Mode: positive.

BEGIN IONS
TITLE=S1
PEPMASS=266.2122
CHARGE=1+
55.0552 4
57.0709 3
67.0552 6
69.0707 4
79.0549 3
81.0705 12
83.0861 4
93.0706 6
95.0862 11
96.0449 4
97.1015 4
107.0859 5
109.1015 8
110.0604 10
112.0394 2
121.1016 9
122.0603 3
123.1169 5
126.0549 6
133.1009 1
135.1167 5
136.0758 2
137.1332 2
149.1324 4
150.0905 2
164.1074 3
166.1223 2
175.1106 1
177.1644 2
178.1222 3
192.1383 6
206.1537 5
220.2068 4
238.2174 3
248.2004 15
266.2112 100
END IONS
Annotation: The ion is C16H28NO2+. Confidence 1.00. RT 52.3 min.
Peak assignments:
  266.2112 C16H28NO2+ precursor
  248.2004 C16H26NO+ (H2O lost)
  238.2174 C15H28NO+ (CO lost)
  220.2068 C15H26N+ (CH2O2 lost)
  206.1537 C13H20NO+ (C3H8O lost)
  192.1383 C12H18NO+ (C4H10O lost)
  178.1222 C11H16NO+ (C5H12O lost)
  177.1644 C13H21+ (C3H7NO2 lost)
  166.1223 C10H16NO+
  164.1074 C10H14NO+
  149.1324 C11H17+
  137.1332 C10H17+
  136.0758 C8H10NO+
  135.1167 C10H15+
  133.1009 C10H13+
  126.0549 C6H8NO2+
  123.1169 C9H15+
  122.0603 C7H8NO+
  121.1016 C9H13+
  112.0394 C5H6NO2+
  110.0604 C6H8NO+
  109.1015 C8H13+
  107.0859 C8H11+
  97.1015 C7H13+
  96.0449 C5H6NO+
  95.0862 C7H11+
  93.0706 C7H9+
  83.0861 C6H11+
  81.0705 C6H9+
  79.0549 C6H7+
  69.0707 C5H9+
  67.0552 C5H7+
  57.0709 C4H9+
  55.0552 C4H7+

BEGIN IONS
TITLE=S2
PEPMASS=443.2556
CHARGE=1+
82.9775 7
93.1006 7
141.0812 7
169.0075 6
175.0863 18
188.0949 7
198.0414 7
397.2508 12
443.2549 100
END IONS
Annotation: No confident match or formula. RT 52.3 min.

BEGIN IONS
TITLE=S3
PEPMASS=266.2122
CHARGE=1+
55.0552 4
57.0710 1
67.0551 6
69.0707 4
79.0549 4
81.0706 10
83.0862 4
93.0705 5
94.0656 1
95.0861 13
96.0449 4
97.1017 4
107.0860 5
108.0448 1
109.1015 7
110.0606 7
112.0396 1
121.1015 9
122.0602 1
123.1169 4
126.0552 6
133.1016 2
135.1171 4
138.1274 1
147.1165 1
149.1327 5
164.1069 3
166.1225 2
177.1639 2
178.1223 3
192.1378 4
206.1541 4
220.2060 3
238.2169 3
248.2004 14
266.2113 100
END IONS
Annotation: The ion is C16H28NO2+. Confidence 1.00. RT 52.3 min.
Peak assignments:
  266.2113 C16H28NO2+ precursor
  248.2004 C16H26NO+ (H2O lost)
  238.2169 C15H28NO+ (CO lost)
  220.2060 C15H26N+ (CH2O2 lost)
  206.1541 C13H20NO+ (C3H8O lost)
  192.1378 C12H18NO+ (C4H10O lost)
  178.1223 C11H16NO+ (C5H12O lost)
  177.1639 C13H21+ (C3H7NO2 lost)
  166.1225 C10H16NO+
  164.1069 C10H14NO+
  149.1327 C11H17+
  147.1165 C11H15+
  138.1274 C9H16N+
  135.1171 C10H15+
  133.1016 C10H13+
  126.0552 C6H8NO2+
  123.1169 C9H15+
  122.0602 C7H8NO+
  121.1015 C9H13+
  112.0396 C5H6NO2+
  110.0606 C6H8NO+
  109.1015 C8H13+
  108.0448 C6H6NO+
  107.0860 C8H11+
  97.1017 C7H13+
  96.0449 C5H6NO+
  95.0861 C7H11+
  94.0656 C6H8N+
  93.0705 C7H9+
  83.0862 C6H11+
  81.0706 C6H9+
  79.0549 C6H7+
  69.0707 C5H9+
  67.0551 C5H7+
  55.0552 C4H7+

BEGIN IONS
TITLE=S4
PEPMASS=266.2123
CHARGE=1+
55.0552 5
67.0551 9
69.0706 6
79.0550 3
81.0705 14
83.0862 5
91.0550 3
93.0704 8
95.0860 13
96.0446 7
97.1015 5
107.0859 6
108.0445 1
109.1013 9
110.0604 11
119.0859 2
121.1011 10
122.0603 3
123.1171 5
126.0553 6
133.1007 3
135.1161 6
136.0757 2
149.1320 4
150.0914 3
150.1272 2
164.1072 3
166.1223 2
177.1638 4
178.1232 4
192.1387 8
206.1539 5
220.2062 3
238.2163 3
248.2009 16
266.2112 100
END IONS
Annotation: The ion is C16H28NO2+. Confidence 1.00. RT 52.3 min.
Peak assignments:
  266.2112 C16H28NO2+ precursor
  248.2009 C16H26NO+ (H2O lost)
  238.2163 C15H28NO+ (CO lost)
  220.2062 C15H26N+ (CH2O2 lost)
  206.1539 C13H20NO+ (C3H8O lost)
  192.1387 C12H18NO+ (C4H10O lost)
  178.1232 C11H16NO+ (C5H12O lost)
  177.1638 C13H21+ (C3H7NO2 lost)
  166.1223 C10H16NO+
  164.1072 C10H14NO+
  150.1272 C10H16N+
  150.0914 C9H12NO+
  149.1320 C11H17+
  136.0757 C8H10NO+
  135.1161 C10H15+
  133.1007 C10H13+
  126.0553 C6H8NO2+
  123.1171 C9H15+
  122.0603 C7H8NO+
  121.1011 C9H13+
  119.0859 C9H11+
  110.0604 C6H8NO+
  109.1013 C8H13+
  108.0445 C6H6NO+
  107.0859 C8H11+
  97.1015 C7H13+
  96.0446 C5H6NO+
  95.0860 C7H11+
  93.0704 C7H9+
  91.0550 C7H7+
  83.0862 C6H11+
  81.0705 C6H9+
  79.0550 C6H7+
  69.0706 C5H9+
  67.0551 C5H7+
  55.0552 C4H7+

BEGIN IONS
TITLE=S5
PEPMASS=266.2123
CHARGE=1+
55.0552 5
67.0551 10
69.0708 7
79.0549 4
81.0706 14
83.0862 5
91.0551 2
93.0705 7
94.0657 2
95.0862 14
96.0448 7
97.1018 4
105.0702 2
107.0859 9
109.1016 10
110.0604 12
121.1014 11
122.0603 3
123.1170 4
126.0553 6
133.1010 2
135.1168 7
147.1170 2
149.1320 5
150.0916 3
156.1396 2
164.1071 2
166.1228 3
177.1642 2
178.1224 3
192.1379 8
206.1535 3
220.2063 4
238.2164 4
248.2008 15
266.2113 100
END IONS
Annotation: The ion is C16H28NO2+. Confidence 1.00. RT 52.4 min.
Peak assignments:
  266.2113 C16H28NO2+ precursor
  248.2008 C16H26NO+ (H2O lost)
  238.2164 C15H28NO+ (CO lost)
  220.2063 C15H26N+ (CH2O2 lost)
  206.1535 C13H20NO+ (C3H8O lost)
  192.1379 C12H18NO+ (C4H10O lost)
  178.1224 C11H16NO+ (C5H12O lost)
  177.1642 C13H21+ (C3H7NO2 lost)
  166.1228 C10H16NO+
  164.1071 C10H14NO+
  150.0916 C9H12NO+
  149.1320 C11H17+
  147.1170 C11H15+
  135.1168 C10H15+
  133.1010 C10H13+
  126.0553 C6H8NO2+
  123.1170 C9H15+
  122.0603 C7H8NO+
  121.1014 C9H13+
  110.0604 C6H8NO+
  109.1016 C8H13+
  107.0859 C8H11+
  105.0702 C8H9+
  97.1018 C7H13+
  96.0448 C5H6NO+
  95.0862 C7H11+
  94.0657 C6H8N+
  93.0705 C7H9+
  91.0551 C7H7+
  83.0862 C6H11+
  81.0706 C6H9+
  79.0549 C6H7+
  69.0708 C5H9+
  67.0551 C5H7+
  55.0552 C4H7+

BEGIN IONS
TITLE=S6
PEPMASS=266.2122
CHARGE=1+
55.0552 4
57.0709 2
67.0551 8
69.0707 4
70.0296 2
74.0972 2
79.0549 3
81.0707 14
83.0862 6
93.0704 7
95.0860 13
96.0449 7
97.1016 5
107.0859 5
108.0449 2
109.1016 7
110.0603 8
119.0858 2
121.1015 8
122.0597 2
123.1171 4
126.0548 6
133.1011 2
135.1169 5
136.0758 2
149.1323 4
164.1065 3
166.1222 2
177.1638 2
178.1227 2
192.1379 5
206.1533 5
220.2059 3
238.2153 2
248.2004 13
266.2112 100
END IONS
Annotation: The ion is C16H28NO2+. Confidence 1.00. RT 52.4 min.
Peak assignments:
  266.2112 C16H28NO2+ precursor
  248.2004 C16H26NO+ (H2O lost)
  220.2059 C15H26N+ (CH2O2 lost)
  206.1533 C13H20NO+ (C3H8O lost)
  192.1379 C12H18NO+ (C4H10O lost)
  178.1227 C11H16NO+ (C5H12O lost)
  177.1638 C13H21+ (C3H7NO2 lost)
  166.1222 C10H16NO+
  164.1065 C10H14NO+
  149.1323 C11H17+
  136.0758 C8H10NO+
  135.1169 C10H15+
  133.1011 C10H13+
  126.0548 C6H8NO2+
  123.1171 C9H15+
  122.0597 C7H8NO+
  121.1015 C9H13+
  119.0858 C9H11+
  110.0603 C6H8NO+
  109.1016 C8H13+
  108.0449 C6H6NO+
  107.0859 C8H11+
  97.1016 C7H13+
  96.0449 C5H6NO+
  95.0860 C7H11+
  93.0704 C7H9+
  83.0862 C6H11+
  81.0707 C6H9+
  79.0549 C6H7+
  74.0972 C4H12N+
  70.0296 C3H4NO+
  69.0707 C5H9+
  67.0551 C5H7+
  57.0709 C4H9+
  55.0552 C4H7+

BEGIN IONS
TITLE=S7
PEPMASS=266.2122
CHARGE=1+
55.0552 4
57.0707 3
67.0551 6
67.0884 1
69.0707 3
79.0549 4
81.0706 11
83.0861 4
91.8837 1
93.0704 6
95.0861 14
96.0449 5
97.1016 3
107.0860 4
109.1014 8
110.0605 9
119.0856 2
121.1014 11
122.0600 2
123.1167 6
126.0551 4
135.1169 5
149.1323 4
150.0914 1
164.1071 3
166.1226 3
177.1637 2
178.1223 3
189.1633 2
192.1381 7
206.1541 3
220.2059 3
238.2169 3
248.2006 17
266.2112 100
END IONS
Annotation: The ion is C16H28NO2+. Confidence 1.00. RT 52.4 min.
Peak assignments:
  266.2112 C16H28NO2+ precursor
  248.2006 C16H26NO+ (H2O lost)
  238.2169 C15H28NO+ (CO lost)
  220.2059 C15H26N+ (CH2O2 lost)
  206.1541 C13H20NO+ (C3H8O lost)
  192.1381 C12H18NO+ (C4H10O lost)
  189.1633 C14H21+ (C2H7NO2 lost)
  178.1223 C11H16NO+ (C5H12O lost)
  177.1637 C13H21+ (C3H7NO2 lost)
  166.1226 C10H16NO+
  164.1071 C10H14NO+
  150.0914 C9H12NO+
  149.1323 C11H17+
  135.1169 C10H15+
  126.0551 C6H8NO2+
  123.1167 C9H15+
  122.0600 C7H8NO+
  121.1014 C9H13+
  119.0856 C9H11+
  110.0605 C6H8NO+
  109.1014 C8H13+
  107.0860 C8H11+
  97.1016 C7H13+
  96.0449 C5H6NO+
  95.0861 C7H11+
  93.0704 C7H9+
  83.0861 C6H11+
  81.0706 C6H9+
  79.0549 C6H7+
  69.0707 C5H9+
  67.0551 C5H7+
  57.0707 C4H9+
  55.0552 C4H7+

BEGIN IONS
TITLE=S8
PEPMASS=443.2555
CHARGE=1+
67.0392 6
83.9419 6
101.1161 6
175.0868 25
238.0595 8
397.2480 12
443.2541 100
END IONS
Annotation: Not annotated. RT 52.4 min.

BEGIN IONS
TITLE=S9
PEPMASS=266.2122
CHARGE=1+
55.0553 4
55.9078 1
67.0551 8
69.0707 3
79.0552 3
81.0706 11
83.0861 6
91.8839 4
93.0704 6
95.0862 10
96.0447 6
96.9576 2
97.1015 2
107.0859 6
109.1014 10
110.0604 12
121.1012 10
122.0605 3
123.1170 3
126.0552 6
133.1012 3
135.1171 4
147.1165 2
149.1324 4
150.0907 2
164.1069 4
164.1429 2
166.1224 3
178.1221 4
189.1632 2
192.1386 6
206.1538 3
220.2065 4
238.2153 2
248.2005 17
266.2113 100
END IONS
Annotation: The ion is C16H28NO2+. Confidence 1.00. RT 52.5 min.
Peak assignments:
  266.2113 C16H28NO2+ precursor
  248.2005 C16H26NO+ (H2O lost)
  220.2065 C15H26N+ (CH2O2 lost)
  206.1538 C13H20NO+ (C3H8O lost)
  192.1386 C12H18NO+ (C4H10O lost)
  189.1632 C14H21+ (C2H7NO2 lost)
  178.1221 C11H16NO+ (C5H12O lost)
  166.1224 C10H16NO+
  164.1429 C11H18N+
  164.1069 C10H14NO+
  150.0907 C9H12NO+
  149.1324 C11H17+
  147.1165 C11H15+
  135.1171 C10H15+
  133.1012 C10H13+
  126.0552 C6H8NO2+
  123.1170 C9H15+
  122.0605 C7H8NO+
  121.1012 C9H13+
  110.0604 C6H8NO+
  109.1014 C8H13+
  107.0859 C8H11+
  97.1015 C7H13+
  96.0447 C5H6NO+
  95.0862 C7H11+
  93.0704 C7H9+
  83.0861 C6H11+
  81.0706 C6H9+
  79.0552 C6H7+
  69.0707 C5H9+
  67.0551 C5H7+
  55.0553 C4H7+

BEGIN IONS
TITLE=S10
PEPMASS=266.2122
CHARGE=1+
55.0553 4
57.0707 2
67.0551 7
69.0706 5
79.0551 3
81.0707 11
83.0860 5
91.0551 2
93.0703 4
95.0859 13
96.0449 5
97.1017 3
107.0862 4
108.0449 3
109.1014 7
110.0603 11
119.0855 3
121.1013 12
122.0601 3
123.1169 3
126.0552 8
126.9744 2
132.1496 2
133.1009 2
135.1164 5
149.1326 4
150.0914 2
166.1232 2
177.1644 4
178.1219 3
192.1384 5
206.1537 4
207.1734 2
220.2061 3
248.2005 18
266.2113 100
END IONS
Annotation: The ion is C16H28NO2+. Confidence 1.00. RT 52.5 min.
Peak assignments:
  266.2113 C16H28NO2+ precursor
  248.2005 C16H26NO+ (H2O lost)
  220.2061 C15H26N+ (CH2O2 lost)
  206.1537 C13H20NO+ (C3H8O lost)
  192.1384 C12H18NO+ (C4H10O lost)
  178.1219 C11H16NO+ (C5H12O lost)
  177.1644 C13H21+ (C3H7NO2 lost)
  166.1232 C10H16NO+
  150.0914 C9H12NO+
  149.1326 C11H17+
  135.1164 C10H15+
  133.1009 C10H13+
  126.0552 C6H8NO2+
  123.1169 C9H15+
  122.0601 C7H8NO+
  121.1013 C9H13+
  119.0855 C9H11+
  110.0603 C6H8NO+
  109.1014 C8H13+
  108.0449 C6H6NO+
  107.0862 C8H11+
  97.1017 C7H13+
  96.0449 C5H6NO+
  95.0859 C7H11+
  93.0703 C7H9+
  91.0551 C7H7+
  83.0860 C6H11+
  81.0707 C6H9+
  79.0551 C6H7+
  69.0706 C5H9+
  67.0551 C5H7+
  57.0707 C4H9+
  55.0553 C4H7+

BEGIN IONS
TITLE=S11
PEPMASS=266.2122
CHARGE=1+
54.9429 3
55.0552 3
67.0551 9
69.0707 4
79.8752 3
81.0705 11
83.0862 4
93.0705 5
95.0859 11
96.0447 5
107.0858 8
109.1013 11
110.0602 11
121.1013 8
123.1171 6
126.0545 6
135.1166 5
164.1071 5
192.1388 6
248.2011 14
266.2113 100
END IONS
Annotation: The ion is C16H28NO2+. Confidence 1.00. RT 52.5 min.
Peak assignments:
  266.2113 C16H28NO2+ precursor
  248.2011 C16H26NO+ (H2O lost)
  192.1388 C12H18NO+ (C4H10O lost)
  164.1071 C10H14NO+
  135.1166 C10H15+
  126.0545 C6H8NO2+
  123.1171 C9H15+
  121.1013 C9H13+
  110.0602 C6H8NO+
  109.1013 C8H13+
  107.0858 C8H11+
  96.0447 C5H6NO+
  95.0859 C7H11+
  93.0705 C7H9+
  83.0862 C6H11+
  81.0705 C6H9+
  69.0707 C5H9+
  67.0551 C5H7+
  55.0552 C4H7+

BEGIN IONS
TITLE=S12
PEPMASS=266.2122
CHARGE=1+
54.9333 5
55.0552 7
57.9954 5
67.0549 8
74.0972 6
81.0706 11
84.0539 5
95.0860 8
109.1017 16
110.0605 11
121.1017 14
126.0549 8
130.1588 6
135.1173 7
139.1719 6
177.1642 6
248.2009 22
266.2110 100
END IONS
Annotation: The ion is C16H28NO2+. Confidence 0.96. RT 52.6 min.
Peak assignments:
  266.2110 C16H28NO2+ precursor
  248.2009 C16H26NO+ (H2O lost)
  177.1642 C13H21+ (C3H7NO2 lost)
  135.1173 C10H15+
  130.1588 C8H20N+
  126.0549 C6H8NO2+
  121.1017 C9H13+
  110.0605 C6H8NO+
  109.1017 C8H13+
  95.0860 C7H11+
  81.0706 C6H9+
  74.0972 C4H12N+
  67.0549 C5H7+
  55.0552 C4H7+

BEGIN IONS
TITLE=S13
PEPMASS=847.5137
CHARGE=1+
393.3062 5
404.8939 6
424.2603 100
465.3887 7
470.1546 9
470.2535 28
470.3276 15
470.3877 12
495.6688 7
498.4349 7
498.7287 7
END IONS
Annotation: No annotation. RT 53.0 min.

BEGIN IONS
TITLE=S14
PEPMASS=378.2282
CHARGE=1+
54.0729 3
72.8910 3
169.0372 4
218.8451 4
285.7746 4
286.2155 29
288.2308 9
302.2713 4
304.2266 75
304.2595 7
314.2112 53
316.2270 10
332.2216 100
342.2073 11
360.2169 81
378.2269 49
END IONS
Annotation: C21H32NO5+; most likely C21H31NO5 as [M+H]+. No structure assigned. Confidence 0.89. RT 53.0 min.
Peak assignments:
  378.2269 C21H32NO5+ precursor
  360.2169 C21H30NO4+ (H2O lost)
  342.2073 C21H28NO3+ (2 H2O lost)
  332.2216 C20H30NO3+ (CH2O2 lost)
  316.2270 C20H30NO2+ (CH2O3 lost)
  314.2112 C20H28NO2+ (CH2O2 + H2O lost)
  304.2266 C19H30NO2+ (C2H2O3 lost)

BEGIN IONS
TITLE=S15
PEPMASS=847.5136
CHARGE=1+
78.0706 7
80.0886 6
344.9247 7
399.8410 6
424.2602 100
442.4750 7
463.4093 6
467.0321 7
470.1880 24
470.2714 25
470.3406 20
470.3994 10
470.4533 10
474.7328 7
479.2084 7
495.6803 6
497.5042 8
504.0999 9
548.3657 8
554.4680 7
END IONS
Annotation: No confident match or formula. RT 53.0 min.

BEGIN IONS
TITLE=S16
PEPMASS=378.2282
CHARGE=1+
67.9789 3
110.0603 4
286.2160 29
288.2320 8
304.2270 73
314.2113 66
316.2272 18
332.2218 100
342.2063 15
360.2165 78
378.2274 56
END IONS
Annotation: C21H32NO5+; most likely C21H31NO5 as [M+H]+. No structure assigned. Confidence 0.89. RT 53.0 min.
Peak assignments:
  378.2274 C21H32NO5+ precursor
  360.2165 C21H30NO4+ (H2O lost)
  342.2063 C21H28NO3+ (2 H2O lost)
  332.2218 C20H30NO3+ (CH2O2 lost)
  316.2272 C20H30NO2+ (CH2O3 lost)
  314.2113 C20H28NO2+ (CH2O2 + H2O lost)
  304.2270 C19H30NO2+ (C2H2O3 lost)
  288.2320 C19H30NO+ (C2H2O4 lost)
  286.2160 C19H28NO+ (C2H4O4 lost)
  110.0603 C6H8NO+

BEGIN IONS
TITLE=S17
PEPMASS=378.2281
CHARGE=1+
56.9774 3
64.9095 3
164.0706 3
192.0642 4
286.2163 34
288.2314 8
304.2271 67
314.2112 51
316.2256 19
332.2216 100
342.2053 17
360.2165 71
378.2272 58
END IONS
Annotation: C21H32NO5+; most likely C21H31NO5 as [M+H]+. No structure assigned. Confidence 0.89. RT 53.0 min.
Peak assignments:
  378.2272 C21H32NO5+ precursor
  360.2165 C21H30NO4+ (H2O lost)
  332.2216 C20H30NO3+ (CH2O2 lost)
  314.2112 C20H28NO2+ (CH2O2 + H2O lost)
  304.2271 C19H30NO2+ (C2H2O3 lost)
  286.2163 C19H28NO+ (C2H4O4 lost)

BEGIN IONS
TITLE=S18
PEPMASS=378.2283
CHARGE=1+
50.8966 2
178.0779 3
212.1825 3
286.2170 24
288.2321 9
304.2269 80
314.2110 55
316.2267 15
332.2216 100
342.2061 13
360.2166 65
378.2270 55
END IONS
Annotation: C21H32NO5+; most likely C21H31NO5 as [M+H]+. No structure assigned. Confidence 0.89. RT 53.1 min.
Peak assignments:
  378.2270 C21H32NO5+ precursor
  360.2166 C21H30NO4+ (H2O lost)
  342.2061 C21H28NO3+ (2 H2O lost)
  332.2216 C20H30NO3+ (CH2O2 lost)
  316.2267 C20H30NO2+ (CH2O3 lost)
  314.2110 C20H28NO2+ (CH2O2 + H2O lost)
  304.2269 C19H30NO2+ (C2H2O3 lost)
  288.2321 C19H30NO+ (C2H2O4 lost)
  286.2170 C19H28NO+ (C2H4O4 lost)

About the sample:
Species: Streptomyces coelicolor
Mass spectrometer: Diones UltiMate 3000
Study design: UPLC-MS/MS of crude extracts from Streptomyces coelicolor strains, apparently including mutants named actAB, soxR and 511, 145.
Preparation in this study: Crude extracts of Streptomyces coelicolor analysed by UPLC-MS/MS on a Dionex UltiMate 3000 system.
Study: Streptomyces data August 2019
Accession: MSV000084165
